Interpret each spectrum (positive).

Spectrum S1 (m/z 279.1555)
72.081	15	C4H10N+
81.034	24	C5H5O+ loss of C6H18N2O5
84.081	100	C5H10N+ loss of C6H13NO6
97.029	12	C5H5O2+ loss of C6H18N2O4
98.060	18	C5H8NO+ loss of C6H15NO5
128.071	66	C6H10NO2+ loss of C5H13NO4
130.086	48	C6H12NO2+ loss of C5H11NO4
180.904	15
225.123	32	C11H17N2O3+ loss of 3 H2O
242.960	15
244.081	13
244.118	16	C11H18NO5+ loss of H2O + NH3
262.129	27	C11H20NO6+ loss of NH3
279.156	18	precursor
-> C11H23N2O6+; most likely C11H22N2O6 as [M+H]+. No structure assigned. Likely class: Carboxylic acids and derivatives. Retention 0.3 min.
Chance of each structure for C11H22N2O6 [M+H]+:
NC(CCCCNCC(=O)C(O)C(O)CO)C(=O)O, p=39%
NC(CCCCNCC1(O)OCC(O)C1O)C(=O)O, p=17%
none of these, p=44%

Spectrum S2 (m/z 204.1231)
70.065	12	C4H8N+ loss of C5H10O4
72.081	14	C4H10N+ loss of C5H8O4
84.081	21	C5H10N+ loss of C4H8O4
85.029	12	C4H5O2+ loss of C5H13NO2
100.076	18	C5H10NO+ loss of C4H8O3
101.060	29	C5H9O2+ loss of C4H9NO2
126.091	24	C7H12NO+ loss of C2H6O3
140.071	15	C7H10NO2+ loss of C2H8O2
144.102	95	C7H14NO2+ loss of C2H4O2
158.081	25	C7H12NO3+ loss of C2H6O
168.102	10	C9H14NO2+ loss of 2 H2O
186.076	24
186.112	100	C9H16NO3+ loss of H2O
204.123	97	precursor
-> Composition C9H18NO4+; not identified further. Retention 0.3 min.

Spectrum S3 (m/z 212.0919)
70.065	21	C4H8N+ loss of C6H6O4
87.044	16	C4H7O2+ loss of C6H7NO2
108.044	7	C6H6NO+ loss of C4H8O3
126.055	17	C6H8NO2+ loss of C4H6O2
134.060	5	C8H8NO+ loss of C2H6O3
152.071	22	C8H10NO2+ loss of C2H4O2
166.086	15	C9H12NO2+ loss of CH2O2
168.066	4	C8H10NO3+ loss of C2H4O
176.070	7	C10H10NO2+ loss of 2 H2O
188.924	5
193.930	7
194.081	100	C10H12NO3+ loss of H2O
195.086	5
212.091	82	precursor
-> Composition C10H14NO4+; not identified further. Retention 0.4 min.

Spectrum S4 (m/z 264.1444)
70.065	8	C4H8N+ loss of C7H14O6
86.097	35	C5H12N+ loss of C6H10O6
88.039	11	C3H6NO2+ loss of C8H16O4
101.060	8	C5H9O2+ loss of C6H13NO4
131.057	14
166.072	35
182.118	16	C10H16NO2+ loss of CH6O4
200.128	100	C10H18NO3+ loss of CH2O2 + H2O
201.132	8
218.139	23	C10H20NO4+ loss of CH2O2
228.123	61	C11H18NO4+ loss of 2 H2O
246.134	85	C11H20NO5+ loss of H2O
247.136	8
264.144	15	precursor
-> C11H22NO6+; most likely C11H21NO6 as [M+H]+. No structure assigned. Likely class: Carboxylic acids and derivatives. Retention 0.4 min.
Chance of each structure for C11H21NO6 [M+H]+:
CC(C)CC(NCC(=O)C(O)C(O)CO)C(=O)O, p=19%
CC(C)CC(NCC1(O)OCC(O)C1O)C(=O)O (in silico), p=6%
none of these, p=75%

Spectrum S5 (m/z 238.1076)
55.055	9	C4H7+ loss of C8H9NO4
87.044	16	C4H7O2+ loss of C8H9NO2
89.042	16
101.059	19	C5H9O2+ loss of C7H7NO2
108.081	8	C7H10N+ loss of C5H6O4
136.076	9	C8H10NO+ loss of C4H6O3
137.060	11	C8H9O2+ loss of C4H7NO2
138.055	28	C7H8NO2+ loss of C5H8O2
146.060	8	C9H8NO+ loss of C3H8O3
152.071	15	C8H10NO2+ loss of C4H6O2
161.060	31	C10H9O2+ loss of C2H7NO2
202.089	12
220.098	27	C12H14NO3+ loss of H2O
238.107	100	precursor
-> C12H16NO4+; most likely C12H15NO4 as [M+H]+. No structure assigned. Retention 0.4 min.

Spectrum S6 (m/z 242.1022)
55.055	20	C4H7+ loss of C7H9NO5
70.065	14	C4H8N+ loss of C7H8O5
82.065	13	C5H8N+ loss of C6H8O5
84.081	14	C5H10N+ loss of C6H6O5
87.044	16	C4H7O2+ loss of C7H9NO3
101.060	72	C5H9O2+ loss of C6H7NO3
124.039	73	C6H6NO2+ loss of C5H10O3
124.076	19	C7H10NO+ loss of C4H6O4
126.055	12	C6H8NO2+ loss of C5H8O3
142.050	23	C6H8NO3+ loss of C5H8O2
152.070	39	C8H10NO2+ loss of C3H6O3
196.108	25
224.089	58
242.103	100	precursor
-> Composition C11H16NO5+; not identified further. Retention 0.4 min.

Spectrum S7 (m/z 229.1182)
70.066	15	C4H8N+ loss of C6H9NO4
72.081	10	C4H10N+ loss of C6H7NO4
84.044	11	C4H6NO+ loss of C6H11NO3
86.097	7	C5H12N+ loss of C5H5NO4
87.044	9	C4H7O2+ loss of C6H10N2O2
101.060	11	C5H9O2+ loss of C5H8N2O2
166.086	9	C9H12NO2+ loss of CH5NO2
182.117	10
182.991	11
183.113	26	C9H15N2O2+ loss of CH2O2
193.097	10	C10H13N2O2+ loss of 2 H2O
211.107	19
212.091	7	C10H14NO4+ loss of NH3
229.119	100	precursor
-> Composition C10H17N2O4+; not identified further. Likely class: Carboxylic acids and derivatives. Retention 0.4 min.

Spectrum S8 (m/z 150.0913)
67.055	2	C5H7+ loss of C4H5NO
94.065	9	C6H8N+ loss of C3H4O
99.003	1
100.024	1
105.070	4	C8H9+ loss of CH3NO
106.065	3	C7H8N+ loss of C2H4O
121.065	18	C8H9O+ loss of CH3N
122.019	2
122.060	7	C7H8NO+ loss of C2H4
122.068	1
126.055	1
128.019	1
133.065	6	C9H9O+ loss of NH3
150.091	100	precursor
-> Composition C9H12NO+; not identified further. Retention 0.4 min.

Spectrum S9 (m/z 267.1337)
55.055	10	C4H7+
83.049	4
87.044	4
101.060	19	C5H9O2+ loss of C8H10N2O2
120.081	12	C8H10N+ loss of C5H9NO4
136.062	30
149.071	5	C8H9N2O+ loss of C5H10O3
150.055	100	C8H8NO2+ loss of C5H11NO2
152.057	5
152.069	3
167.081	13	C8H11N2O2+ loss of C5H8O2
168.066	5	C8H10NO3+ loss of C5H9NO
249.124	4
267.134	64	precursor
-> Composition C13H19N2O4+; not identified further. This ion alone may not settle the call. Retention 0.4 min.

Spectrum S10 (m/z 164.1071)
91.054	5	C7H7+ loss of C3H7NO
119.049	6	C8H7O+ loss of C2H7N
119.086	10	C9H11+ loss of CH3NO
121.065	7	C8H9O+ loss of C2H5N
123.044	6
147.080	100	C10H11O+ loss of NH3
148.084	7
164.107	81	precursor
-> Composition C10H14NO+; not identified further. Retention 0.4 min.

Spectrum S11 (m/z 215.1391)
70.065	71	C4H8N+ loss of C6H11NO3
72.081	41	C4H10N+ loss of C6H9NO3
84.081	12	C5H10N+ loss of C5H9NO3
86.097	37	C5H12N+ loss of C5H7NO3
87.044	10	C4H7O2+ loss of C6H12N2O
116.071	73	C5H10NO2+ loss of C5H9NO
126.091	10	C7H12NO+ loss of C3H7NO2
128.107	10	C7H14NO+ loss of C3H5NO2
130.086	41	C6H12NO2+ loss of C4H7NO
156.138	48	C9H18NO+ loss of CHNO2
197.165	13
198.124	12
198.149	16
215.140	100	precursor
-> C10H19N2O3+; most likely C10H18N2O3 as [M+H]+. No structure assigned. Likely class: Carboxylic acids and derivatives. Retention 0.4 min.

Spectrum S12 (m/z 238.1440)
55.055	18	C4H7+ loss of C9H13NO3
63.997	6
83.049	7	C5H7O+ loss of C8H13NO2
87.045	6	C4H7O2+ loss of C9H13NO
101.060	24	C5H9O2+ loss of C8H11NO
103.088	5
120.081	25	C8H10N+ loss of C5H10O3
138.091	44	C8H12NO+ loss of C5H8O2
161.061	8	C10H9O2+ loss of C3H11NO
179.070	25	C10H11O3+ loss of C3H9N
194.082	6	C10H12NO3+ loss of C3H8
220.098	10
220.134	6	C13H18NO2+ loss of H2O
238.144	100	precursor
-> Composition C13H20NO3+; not identified further. Retention 0.5 min.
Chance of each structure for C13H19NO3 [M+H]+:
7-Angelylretronecine, CC=C(C)C(=O)OC1CCN2CC=C(CO)C12, p=38%
CC=C(C)C(=O)OCC1=CCN2CCC(O)C12, p=7%
CC=C(C)C(=O)OCC1=CCN2CC(O)CC12, p=6%
CC=C(C)C(=O)OC1CC2C(CO)=CCN2C1, p=5%
none of these, p=44%

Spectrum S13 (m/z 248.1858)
59.050	6	C3H7O+ loss of C9H19NO3
72.081	22	C4H10N+ loss of C8H16O4
95.086	13	C7H11+ loss of C5H15NO4
100.076	9	C5H10NO+ loss of C7H16O3
101.060	19	C5H9O2+ loss of C7H17NO2
113.096	7	C7H13O+ loss of C5H13NO3
118.086	21	C5H12NO2+ loss of C7H14O2
150.056	10
174.112	12	C8H16NO3+ loss of C4H10O
188.129	8
212.165	9	C12H22NO2+ loss of 2 H2O
230.175	14	C12H24NO3+ loss of H2O
248.186	100	precursor
-> Composition C12H26NO4+; not identified further. Retention 0.5 min.

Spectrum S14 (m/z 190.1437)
67.055	17	C5H7+ loss of C4H13NO3
86.097	25	C5H12N+ loss of C4H8O3
95.086	30	C7H11+ loss of C2H9NO3
109.101	48	C8H13+ loss of CH7NO3
119.085	21	C9H11+ loss of H9NO3
130.123	23	C7H16NO+ loss of C2H4O2
137.096	24	C9H13O+ loss of 2 H2O + NH3
143.117	10
144.044	16
148.133	14	C7H18NO2+ loss of C2H2O
154.123	21	C9H16NO+ loss of 2 H2O
162.055	10
172.134	39	C9H18NO2+ loss of H2O
190.144	100	precursor
-> Composition C9H20NO3+; not identified further. Retention 0.6 min.

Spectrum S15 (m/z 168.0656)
69.070	100	C5H9+ loss of C3HNO3
70.065	20	C4H8N+ loss of C4H2O3
84.960	14
95.049	14	C6H7O+ loss of C2H3NO2
97.065	10	C6H9O+ loss of C2HNO2
109.065	7	C7H9O+ loss of CHNO2
112.076	35	C6H10NO+ loss of C2O2
121.084	4
122.060	6	C7H8NO+ loss of CH2O2
123.044	10	C7H7O2+ loss of CH3NO
140.071	94	C7H10NO2+ loss of CO
141.054	7	C7H9O3+ loss of HCN
150.054	4	C8H8NO2+ loss of H2O
168.065	31	precursor
-> Composition C8H10NO3+; not identified further. Retention 0.6 min.

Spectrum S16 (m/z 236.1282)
105.070	100	C8H9+ loss of C5H9NO3
129.069	5	C10H9+ loss of C3H9NO3
134.096	11	C9H12N+ loss of C4H6O3
136.878	4
146.097	6	C10H12N+ loss of C3H6O3
176.107	5	C11H14NO+ loss of C2H4O2
236.128	94	precursor
-> Composition C13H18NO3+; not identified further. Retention 0.7 min.

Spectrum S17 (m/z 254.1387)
64.047	4
105.070	65	C8H9+ loss of C5H11NO4
134.096	12	C9H12N+ loss of C4H8O4
140.034	17	C6H6NO3+ loss of C7H14O
146.095	5
154.050	12	C7H8NO3+ loss of C6H12O
218.117	5	C13H16NO2+ loss of 2 H2O
236.128	100	C13H18NO3+ loss of H2O
237.132	8
254.138	10	precursor
-> C13H20NO4+; most likely C13H19NO4 as [M+H]+. No structure assigned. Likely class: Benzene and substituted derivatives. Retention 0.9 min.

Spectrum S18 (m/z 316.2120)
53.007	5
54.051	6
62.060	7	C2H8NO+
102.091	100	C5H12NO+
123.117	15	C9H15+ loss of C7H15NO5
300.140	8
316.212	32	precursor
-> C16H30NO5+; most likely C16H29NO5 as [M+H]+. No structure assigned. Likely class: Fatty Acyls. Retention 2.0 min.
Chance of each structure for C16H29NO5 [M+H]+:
COC(=O)CCC(=O)OCCN1C(C)(C)CC(O)CC1(C)C, p=10%
CC1(C)CC(OC(=O)CCCC(=O)O)CC(C)(C)N1CCO (in silico), p=4%
COC(=O)CCC(=O)OC1CC(C)(C)N(CCO)C(C)(C)C1 (in silico), p=4%
none of these, p=82%

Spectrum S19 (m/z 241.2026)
69.070	18	C5H9+ loss of C7H16N4O
86.062	6
87.879	6
113.107	31	C6H13N2+ loss of C6H12N2O
114.091	45	C6H12NO+ loss of C6H13N3
115.086	13	C5H11N2O+ loss of C7H14N2
131.118	9	C6H15N2O+ loss of C6H10N2
156.113	44	C7H14N3O+ loss of C5H11N
173.140	38	C7H17N4O+ loss of C5H8
241.202	100	precursor
-> C12H25N4O+; most likely C12H24N4O as [M+H]+. No structure assigned. Likely class: Carboxylic acids and derivatives. Retention 2.3 min.
Chance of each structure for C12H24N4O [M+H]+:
CC(=O)NCCCCNC(N)=NCC=C(C)C, p=29%
CC(=O)NCCCCN(CC=C(C)C)C(=N)N, p=24%
none of these, p=47%

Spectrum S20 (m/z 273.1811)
54.978	4
86.043	5
210.149	7	C12H20NO2+ loss of CH5NO2
214.754	4
219.150	9	C13H19N2O+ loss of 3 H2O
237.161	8
255.171	14	C13H23N2O3+ loss of H2O
273.181	100	precursor
-> Composition C13H25N2O4+; not identified further. Retention 2.4 min.

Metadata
Study organism: Rhinoceros
Acquired on: Q Exactive
Method: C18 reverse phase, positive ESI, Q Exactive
Title: SD Zoo - Rhino fecal samples 2019
Tags: Rhino, fecal
Repository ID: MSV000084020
